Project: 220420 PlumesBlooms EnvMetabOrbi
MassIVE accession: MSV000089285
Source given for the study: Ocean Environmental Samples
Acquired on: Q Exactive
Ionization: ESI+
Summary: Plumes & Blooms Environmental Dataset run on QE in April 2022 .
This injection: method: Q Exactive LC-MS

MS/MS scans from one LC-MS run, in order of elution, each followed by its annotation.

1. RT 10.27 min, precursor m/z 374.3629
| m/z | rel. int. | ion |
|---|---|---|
| 83.0857 | 3 | C6H11+ |
| 87.0443 | 8 | C4H7O2+ |
| 88.0759 | 8 | C4H10NO+ |
| 93.0701 | 4 | C7H9+ |
| 95.0857 | 9 | C7H11+ |
| 97.0650 | 3 | C6H9O+ |
| 105.0336 | 11 |  |
| 107.0857 | 7 | C8H11+ |
| 109.1014 | 6 | C8H13+ |
| 121.1014 | 6 | C9H13+ |
| 122.0813 | 6 | C4H12NO3+ |
| 135.1170 | 16 | C10H15+ |
| 153.1275 | 4 | C10H17O+ |
| 163.0756 | 15 |  |
| 191.1796 | 4 | C14H23+ |
| 326.3421 | 29 | C21H44NO+ (CH4O2 lost) |
| 356.3521 | 3 | C22H46NO2+ (H2O lost) |
| 374.3634 | 100 | C22H48NO3+ (precursor) |
Interpretation: Ion formula probably C22H48NO3+. (p = 0.81)

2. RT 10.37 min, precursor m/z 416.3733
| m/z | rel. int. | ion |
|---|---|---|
| 88.0758 | 8 | C4H10NO+ |
| 114.0915 | 13 | C6H12NO+ |
| 132.1020 | 100 | C6H14NO2+ |
| 311.2947 | 75 | C20H39O2+ |
| 416.3737 | 71 | C24H50NO4+ (precursor) |
Interpretation: Composition C24H50NO4+; not identified further. (p = 1.00)

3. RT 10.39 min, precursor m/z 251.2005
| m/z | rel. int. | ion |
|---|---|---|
| 93.0700 | 15 | C7H9+ |
| 95.0857 | 17 | C7H11+ |
| 105.0700 | 13 | C8H9+ |
| 107.0857 | 20 | C8H11+ |
| 119.0856 | 17 | C9H11+ |
| 121.1014 | 13 | C9H13+ |
| 133.1013 | 15 | C10H13+ |
| 135.1168 | 20 | C10H15+ |
| 137.0598 | 19 | C8H9O2+ |
| 145.1013 | 32 |  |
| 153.0912 | 24 | C9H13O2+ (C7H14 lost) |
| 159.1170 | 35 |  |
| 161.1328 | 15 | C12H17+ (C4H10O2 lost) |
| 175.1482 | 26 | C13H19+ (C3H8O2 lost) |
| 201.1638 | 81 | C15H21+ (CH6O2 lost) |
| 207.1382 | 28 | C13H19O2+ (C3H8 lost) |
| 219.1745 | 29 | C15H23O+ (CH4O lost) |
| 251.2007 | 100 | C16H27O2+ (precursor) |
Interpretation: Composition C16H27O2+; not identified further. (p = 1.00)

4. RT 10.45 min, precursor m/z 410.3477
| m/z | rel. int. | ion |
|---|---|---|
| 81.0701 | 16 | C6H9+ |
| 83.0858 | 14 | C6H11+ |
| 85.1013 | 27 | C6H13+ |
| 89.0599 | 100 |  |
| 93.0699 | 9 | C7H9+ |
| 95.0855 | 15 | C7H11+ |
| 97.1014 | 11 | C7H13+ |
| 98.0966 | 70 |  |
| 107.0857 | 9 | C8H11+ |
| 109.1013 | 10 | C8H13+ |
| 121.1012 | 10 | C9H13+ |
| 126.0910 | 11 |  |
| 133.0860 | 62 |  |
| 177.1124 | 8 |  |
| 195.1219 | 9 | C8H19O5+ |
| 239.1491 | 51 | C10H23O6+ |
| 309.2791 | 100 | C20H37O2+ |
| 393.3213 | 21 | C21H45O6+ (NH3 lost) |
Interpretation: Composition C21H48NO6+; not identified further. Likely class: Organooxygen compounds. (p = 1.00)

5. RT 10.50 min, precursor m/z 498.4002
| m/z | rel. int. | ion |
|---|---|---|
| 81.0702 | 14 | C6H9+ |
| 85.1014 | 19 | C6H13+ |
| 89.0599 | 100 | C4H9O2+ |
| 93.0699 | 11 | C7H9+ |
| 95.0856 | 12 | C7H11+ |
| 102.0551 | 32 |  |
| 107.0856 | 12 | C8H11+ |
| 109.1013 | 11 | C8H13+ |
| 117.0911 | 13 | C6H13O2+ |
| 131.0706 | 15 | C6H11O3+ |
| 131.0856 | 10 | C10H11+ |
| 133.0860 | 62 | C6H13O3+ |
| 133.1014 | 11 | C10H13+ |
| 155.1067 | 10 | C9H15O2+ |
| 177.1119 | 19 | C8H17O4+ |
| 327.1985 | 13 |  |
| 449.2340 | 16 |  |
| 481.3743 | 10 | C25H53O8+ (NH3 lost) |
Interpretation: Composition C25H56NO8+; not identified further. Likely class: Organooxygen compounds. (p = 1.00)

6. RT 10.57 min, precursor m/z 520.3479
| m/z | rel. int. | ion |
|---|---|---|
| 83.0493 | 9 | C5H7O+ |
| 101.0598 | 23 | C5H9O2+ |
| 111.0442 | 59 | C6H7O2+ |
| 129.0547 | 29 | C6H9O3+ |
| 147.0653 | 10 | C6H11O4+ |
| 169.0861 | 20 | C9H13O3+ |
| 187.0967 | 45 | C9H15O4+ |
| 201.0312 | 16 |  |
| 227.1280 | 10 | C12H19O4+ |
| 245.1387 | 92 | C12H21O5+ |
| 299.2220 | 100 | C17H31O4+ |
| 371.1985 | 5 |  |
| 373.1860 | 20 |  |
| 485.3116 | 31 | C26H45O8+ (H2O + NH3 lost) |
| 503.2771 | 4 |  |
Interpretation: Ion C26H50NO9+, likely [M+NH4]+ of C26H46O9; structure open. (p = 0.99)

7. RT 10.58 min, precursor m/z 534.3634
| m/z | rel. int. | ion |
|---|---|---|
| 83.0494 | 15 | C5H7O+ |
| 101.0599 | 47 | C5H9O2+ |
| 111.0442 | 100 | C6H7O2+ |
| 129.0547 | 77 | C6H9O3+ |
| 147.0653 | 37 | C6H11O4+ |
| 169.0862 | 15 | C9H13O3+ |
| 183.1018 | 17 | C10H15O3+ |
| 187.0966 | 34 | C9H15O4+ |
| 201.1122 | 43 | C10H17O4+ |
| 241.1436 | 5 | C13H21O4+ |
| 259.1543 | 20 | C13H23O5+ |
| 299.2220 | 23 | C17H31O4+ |
| 313.2378 | 16 | C18H33O4+ |
| 387.2018 | 40 |  |
| 499.3272 | 41 | C27H47O8+ (H2O + NH3 lost) |
Interpretation: Ion C27H52NO9+, likely [M+NH4]+ of C27H48O9; structure open. (p = 0.93)

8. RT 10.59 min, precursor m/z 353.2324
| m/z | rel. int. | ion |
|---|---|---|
| 79.0545 | 12 | C6H7+ |
| 81.0701 | 6 | C6H9+ |
| 93.0700 | 10 | C7H9+ |
| 97.1013 | 29 | C7H13+ |
| 107.0856 | 31 | C8H11+ |
| 109.1013 | 13 | C8H13+ |
| 125.0962 | 54 | C8H13O+ |
| 135.0805 | 25 | C9H11O+ |
| 137.0962 | 14 | C9H13O+ |
| 153.0911 | 21 | C9H13O2+ |
| 163.0755 | 94 | C10H11O2+ |
| 171.1017 | 12 | C9H15O3+ |
| 175.1119 | 10 | C12H15O+ |
| 185.1173 | 9 | C10H17O3+ |
| 203.1278 | 63 | C10H19O4+ |
| 261.1851 | 8 | C17H25O2+ (C3H8O3 lost) |
| 289.1800 | 100 | C18H25O3+ (C2H8O2 lost) |
| 321.2063 | 36 | C19H29O4+ (CH4O lost) |
Interpretation: Composition C20H33O5+; not identified further. Likely class: Fatty Acyls. (p = 1.00)

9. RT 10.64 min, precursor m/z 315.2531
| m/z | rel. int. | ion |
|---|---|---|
| 81.0702 | 18 | C6H9+ |
| 83.0858 | 29 | C6H11+ |
| 95.0856 | 37 | C7H11+ |
| 97.1013 | 100 | C7H13+ |
| 101.0598 | 15 | C5H9O2+ |
| 109.1013 | 14 | C8H13+ |
| 111.0441 | 16 | C6H7O2+ |
| 111.0806 | 22 | C7H11O+ |
| 113.0962 | 13 | C7H13O+ |
| 121.1013 | 17 | C9H13+ |
| 123.0806 | 22 | C8H11O+ |
| 129.0547 | 18 | C6H9O3+ |
| 129.1276 | 20 | C8H17O+ |
| 147.0653 | 13 | C6H11O4+ |
| 155.1068 | 12 | C9H15O2+ |
| 189.1123 | 22 | C9H17O4+ |
| 205.1953 | 14 | C15H25+ |
| 251.2010 | 20 | C16H27O2+ (C2H8O2 lost) |
Interpretation: Ion C18H35O4+, likely [M+H]+ of C18H34O4; structure open. (p = 0.95)

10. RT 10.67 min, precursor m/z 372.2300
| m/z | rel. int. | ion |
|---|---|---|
| 175.0157 | 40 | C6H8O4P+ |
| 229.0627 | 33 | C10H14O4P+ |
| 311.2949 | 4 |  |
| 355.2037 | 100 | C19H32O4P+ (NH3 lost) |
Interpretation: Composition C19H35NO4P+; not identified further. This ion alone may not settle the call. (p = 0.92)

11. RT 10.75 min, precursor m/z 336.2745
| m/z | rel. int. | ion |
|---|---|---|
| 85.1014 | 23 | C6H13+ |
| 89.0599 | 68 |  |
| 103.0755 | 7 | C5H11O2+ |
| 117.0548 | 6 | C5H9O3+ |
| 133.0861 | 14 |  |
| 151.0967 | 100 | C6H15O4+ |
| 220.1417 | 6 |  |
| 243.2322 | 4 | C15H31O2+ (C2H7NO3 lost) |
| 319.2838 | 4 |  |
Interpretation: Ion C17H38NO5+, likely [M+NH4]+ of C17H34O5; structure open. Likely class: Carboxylic acids and derivatives. (p = 0.95).
Chance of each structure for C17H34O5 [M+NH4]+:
CCCCCCCCCCOCCOCCOCCOC=O (in silico), p=0.17
other, p=0.83

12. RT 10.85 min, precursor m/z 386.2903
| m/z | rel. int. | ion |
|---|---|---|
| 81.0703 | 27 | C6H9+ |
| 83.0858 | 25 | C6H11+ |
| 84.0446 | 29 | C4H6NO+ |
| 95.0858 | 35 | C7H11+ |
| 97.1012 | 22 | C7H13+ |
| 98.0600 | 15 | C5H8NO+ |
| 109.1010 | 26 | C8H13+ |
| 111.1169 | 15 | C8H15+ |
| 116.0708 | 54 | C5H10NO2+ |
| 144.0656 | 100 | C6H10NO3+ |
| 158.0811 | 27 | C7H12NO3+ |
| 163.1120 | 16 | C11H15O+ |
| 176.0919 | 50 | C7H14NO4+ |
| 207.1013 | 13 | C12H15O3+ |
| 305.2112 | 99 | C19H29O3+ (C2H11NO2 lost) |
| 319.2997 | 26 |  |
| 336.3261 | 36 |  |
| 368.3538 | 37 |  |
Interpretation: Ion C21H40NO5+, likely [M+H]+ of C21H39NO5; structure open. Likely class: Carboxylic acids and derivatives. (p = 0.96).
Chance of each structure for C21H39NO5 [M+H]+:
dimethyl 2-(tetradecanoylamino)pentanedioate, CCCCCCCCCCCCCC(=O)NC(CCC(=O)OC)C(=O)OC, p=0.21
other, p=0.79

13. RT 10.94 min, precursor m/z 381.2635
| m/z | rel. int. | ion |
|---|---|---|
| 93.0700 | 13 | C7H9+ |
| 97.1012 | 12 | C7H13+ |
| 107.0857 | 21 | C8H11+ |
| 125.0960 | 21 | C8H13O+ |
| 135.0806 | 9 | C9H11O+ |
| 135.1168 | 29 | C10H15+ |
| 149.0964 | 13 | C10H13O+ |
| 153.1276 | 20 | C10H17O+ |
| 163.0756 | 38 | C10H11O2+ |
| 163.1118 | 8 | C11H15O+ |
| 175.1121 | 16 | C12H15O+ |
| 191.1066 | 24 | C12H15O2+ |
| 203.1279 | 26 | C10H19O4+ |
| 231.1594 | 37 | C12H23O4+ |
| 261.1850 | 38 | C17H25O2+ |
| 289.2164 | 11 | C19H29O2+ (C3H8O3 lost) |
| 317.2114 | 100 | C20H29O3+ (C2H8O2 lost) |
| 349.2378 | 35 | C21H33O4+ (CH4O lost) |
Interpretation: Composition C22H37O5+; not identified further. (p = 0.91)

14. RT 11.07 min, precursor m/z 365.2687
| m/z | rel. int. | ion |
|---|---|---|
| 81.0704 | 5 | C6H9+ |
| 121.1013 | 13 | C9H13+ |
| 147.1171 | 5 | C11H15+ |
| 149.0963 | 31 | C10H13O+ |
| 151.1115 | 5 | C10H15O+ |
| 153.1276 | 5 | C10H17O+ |
| 163.1121 | 12 | C11H15O+ |
| 177.1285 | 6 | C12H17O+ |
| 181.1228 | 8 | C11H17O2+ |
| 249.1852 | 100 | C16H25O2+ |
| 301.2162 | 7 | C20H29O2+ (C2H8O2 lost) |
| 333.2430 | 86 | C21H33O3+ (CH4O lost) |
Interpretation: Composition C22H37O4+; not identified further. (p = 0.99)

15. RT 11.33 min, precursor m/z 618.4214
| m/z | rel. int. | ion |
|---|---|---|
| 81.0701 | 5 | C6H9+ |
| 83.0493 | 4 | C5H7O+ |
| 83.0857 | 4 | C6H11+ |
| 95.0856 | 10 | C7H11+ |
| 109.1013 | 26 | C8H13+ |
| 111.0440 | 5 | C6H7O2+ |
| 127.0391 | 9 | C6H7O3+ |
| 155.1067 | 13 | C9H15O2+ |
| 173.1172 | 14 | C9H17O3+ |
| 211.2047 | 4 |  |
| 229.1441 | 20 | C12H21O4+ |
| 285.2426 | 72 | C17H33O3+ |
| 299.1480 | 16 |  |
| 314.1673 | 5 |  |
| 373.1863 | 30 | C18H29O8+ |
| 439.3422 | 100 | C26H47O5+ |
| 583.3856 | 16 | C32H55O9+ (H2O + NH3 lost) |
Interpretation: Ion C32H60NO10+, likely [M+NH4]+ of C32H56O10; structure open. (p = 0.99)

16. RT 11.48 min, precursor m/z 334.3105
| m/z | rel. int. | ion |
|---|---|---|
| 79.0544 | 12 | C6H7+ |
| 81.0701 | 88 | C6H9+ |
| 83.0858 | 15 | C6H11+ |
| 93.0700 | 20 | C7H9+ |
| 95.0857 | 100 | C7H11+ |
| 107.0856 | 29 | C8H11+ |
| 109.1013 | 50 | C8H13+ |
| 119.0856 | 12 | C9H11+ |
| 121.1011 | 29 | C9H13+ |
| 123.1169 | 37 | C9H15+ |
| 133.1013 | 16 | C10H13+ |
| 135.1169 | 24 | C10H15+ |
| 137.1325 | 15 | C10H17+ |
| 147.1166 | 11 | C11H15+ |
| 149.1326 | 19 | C11H17+ |
| 314.2066 | 11 |  |
| 317.2841 | 72 | C22H37O+ (NH3 lost) |
| 334.3108 | 26 | C22H40NO+ (precursor) |
Interpretation: Composition C22H40NO+; not identified further. (p = 1.00)
